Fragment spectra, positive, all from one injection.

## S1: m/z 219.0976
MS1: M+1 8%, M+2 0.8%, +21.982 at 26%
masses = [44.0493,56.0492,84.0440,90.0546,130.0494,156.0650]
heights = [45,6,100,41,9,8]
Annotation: Assigned ions: 130.0494 C5H8NO3+, 90.0546 C3H8NO2+, 84.0440 C4H6NO+, 44.0493 C2H6N+. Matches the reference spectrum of Gamma-Glutamylalanine. Formula C8H14N2O5, ion [M+H]+, structure CC(NC(=O)CCC(N)C(=O)O)C(=O)O. Regioisomers cannot be ruled out by MS2. (Carboxylic acids and derivatives). tR 541 s. Energy setting: 35.

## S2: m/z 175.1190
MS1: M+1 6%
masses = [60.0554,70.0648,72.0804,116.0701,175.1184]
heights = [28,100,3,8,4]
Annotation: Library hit: Arginine; C6H14N4O2; [M+H]+; N(CCCC(N)C(=O)O)C(=N)N. Compound class: Organic acids and derivatives / Carboxylic acids and derivatives. tR 559 s. Energy setting: 35.

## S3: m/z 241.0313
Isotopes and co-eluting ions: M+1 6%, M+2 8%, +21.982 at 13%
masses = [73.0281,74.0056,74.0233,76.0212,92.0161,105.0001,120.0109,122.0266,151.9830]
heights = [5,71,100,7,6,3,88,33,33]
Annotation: [M+H]+ of Cystine (C6H12N2O4S2); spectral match. NC(CSSCC(N)C(=O)O)C(=O)O. Compound class: Organic acids and derivatives > Carboxylic acids and derivatives. tR 565 s. Energy setting: 35.

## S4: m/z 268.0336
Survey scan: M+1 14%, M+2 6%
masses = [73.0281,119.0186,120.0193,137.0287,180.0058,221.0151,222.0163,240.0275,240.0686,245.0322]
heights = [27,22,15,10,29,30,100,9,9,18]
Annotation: No confident match or formula. tR 588 s. Energy setting: 35.

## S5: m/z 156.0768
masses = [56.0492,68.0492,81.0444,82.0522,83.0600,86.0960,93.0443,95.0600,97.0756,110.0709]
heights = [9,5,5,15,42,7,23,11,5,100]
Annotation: Neutral losses: CH2O2 (formic acid (or H2O + CO)) to 110.0709. Diagnostic: 110.0709 histidine immonium. [M+H]+ of histidine (C6H9N3O2); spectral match. NC(Cc1cnc[nH]1)C(=O)O. (Organic acids and derivatives > Carboxylic acids and derivatives). tR 603 s. Energy setting: 35.

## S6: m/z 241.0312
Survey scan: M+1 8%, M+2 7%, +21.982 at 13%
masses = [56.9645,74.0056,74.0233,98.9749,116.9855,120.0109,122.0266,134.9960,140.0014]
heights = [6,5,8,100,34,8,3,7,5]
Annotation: [M+H]+ of C6H12N2O4S2: Cystine, NC(CSSCC(N)C(=O)O)C(=O)O. Class: Carboxylic acids and derivatives. Estimated probability 0.95. tR 611 s. Energy setting: 35.
Candidates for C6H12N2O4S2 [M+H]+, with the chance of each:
  Cystine, NC(CSSCC(N)C(=O)O)C(=O)O 0.95
  something else 0.05

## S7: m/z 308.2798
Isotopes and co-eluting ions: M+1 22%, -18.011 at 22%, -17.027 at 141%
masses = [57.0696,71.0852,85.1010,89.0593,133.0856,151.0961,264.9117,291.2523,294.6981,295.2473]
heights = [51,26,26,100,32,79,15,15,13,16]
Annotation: Likely formula C16H34O4 ([M+NH4]+, ion C16H38NO4+). Class: Organooxygen compounds. Estimated probability 0.94. tR 634 s. Energy setting: 35.
Candidates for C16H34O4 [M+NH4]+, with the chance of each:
  2-[2-(2-decoxyethoxy)ethoxy]ethanol, CCCCCCCCCCOCCOCCOCCO 0.49
  2-[2-[2-(8-methylnonoxy)ethoxy]ethoxy]ethanol, CC(C)CCCCCCCOCCOCCOCCO 0.14
  2-[2-[2-(3-methylnonoxy)ethoxy]ethoxy]ethanol, CCCCCCC(C)CCOCCOCCOCCO 0.06
  2-[2-[2-(7-methylnonoxy)ethoxy]ethoxy]ethanol, CCC(C)CCCCCCOCCOCCOCCO 0.04
  something else 0.27

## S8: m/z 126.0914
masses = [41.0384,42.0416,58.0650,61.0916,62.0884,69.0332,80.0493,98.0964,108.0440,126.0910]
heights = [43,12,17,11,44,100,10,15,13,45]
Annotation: Ion formula C7H12NO+; adduct and structure open. Estimated probability 0.96. tR 636 s. Energy setting: 35.
Candidates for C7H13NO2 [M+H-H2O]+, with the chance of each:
  N-(2-Hydroxypropyl)methacrylamide, C=C(C)C(=O)NCC(C)O 0.27
  something else 0.73

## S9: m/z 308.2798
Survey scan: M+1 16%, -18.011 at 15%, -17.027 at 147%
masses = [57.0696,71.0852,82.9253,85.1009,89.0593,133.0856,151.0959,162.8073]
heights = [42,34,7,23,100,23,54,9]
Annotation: Likely formula C16H34O4 ([M+NH4]+, ion C16H38NO4+). Class: Organooxygen compounds. Estimated probability 0.96. tR 683 s. Energy setting: 35.
Candidates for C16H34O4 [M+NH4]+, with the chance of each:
  2-[2-(2-decoxyethoxy)ethoxy]ethanol, CCCCCCCCCCOCCOCCOCCO 0.49
  2-[2-[2-(8-methylnonoxy)ethoxy]ethoxy]ethanol, CC(C)CCCCCCCOCCOCCOCCO 0.14
  2-[2-[2-(3-methylnonoxy)ethoxy]ethoxy]ethanol, CCCCCCC(C)CCOCCOCCOCCO 0.06
  2-[2-[2-(7-methylnonoxy)ethoxy]ethoxy]ethanol, CCC(C)CCCCCCOCCOCCOCCO 0.04
  something else 0.27

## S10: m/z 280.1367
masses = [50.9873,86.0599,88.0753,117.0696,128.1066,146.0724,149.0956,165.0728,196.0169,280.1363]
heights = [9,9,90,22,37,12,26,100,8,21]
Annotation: Putatively 2-Methyl-4'-(methylthio)-2-morpholinopropiophenone (C15H21NO2S, [M+H]+): c1cc(SC)ccc1C(=O)C(C)(C)N1CCOCC1. tR 788 s. Energy setting: 35.

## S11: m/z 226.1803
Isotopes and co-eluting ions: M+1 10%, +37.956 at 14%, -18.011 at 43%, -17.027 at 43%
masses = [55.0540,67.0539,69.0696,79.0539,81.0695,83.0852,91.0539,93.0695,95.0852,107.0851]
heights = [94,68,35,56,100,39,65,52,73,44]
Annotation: Fragments: 95.0852 C7H11+, 81.0695 C6H9+, 55.0540 C4H7+. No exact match. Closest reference: FA 13:1;O2 ([M+H-H2O]+ 227.1642), shifted by -0.9840 (+HN -O). (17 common, 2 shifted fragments) That gives C13H24NO2+. Treat the relationship as a lead only. tR 835 s. Energy setting: 35.

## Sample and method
Species: Homo sapiens
Instrument: Thermo Orbitrap Fusion Lumos Tribrid
Run details: treatment: CD19 CAR T cell therapy; time: day 28 after CAR T infusion; material: bone marrow serum; clinical group: leukemia, long-term responder to CD19 CAR T therapy; method: HILIC positive; outcome: Long-term responders
Project: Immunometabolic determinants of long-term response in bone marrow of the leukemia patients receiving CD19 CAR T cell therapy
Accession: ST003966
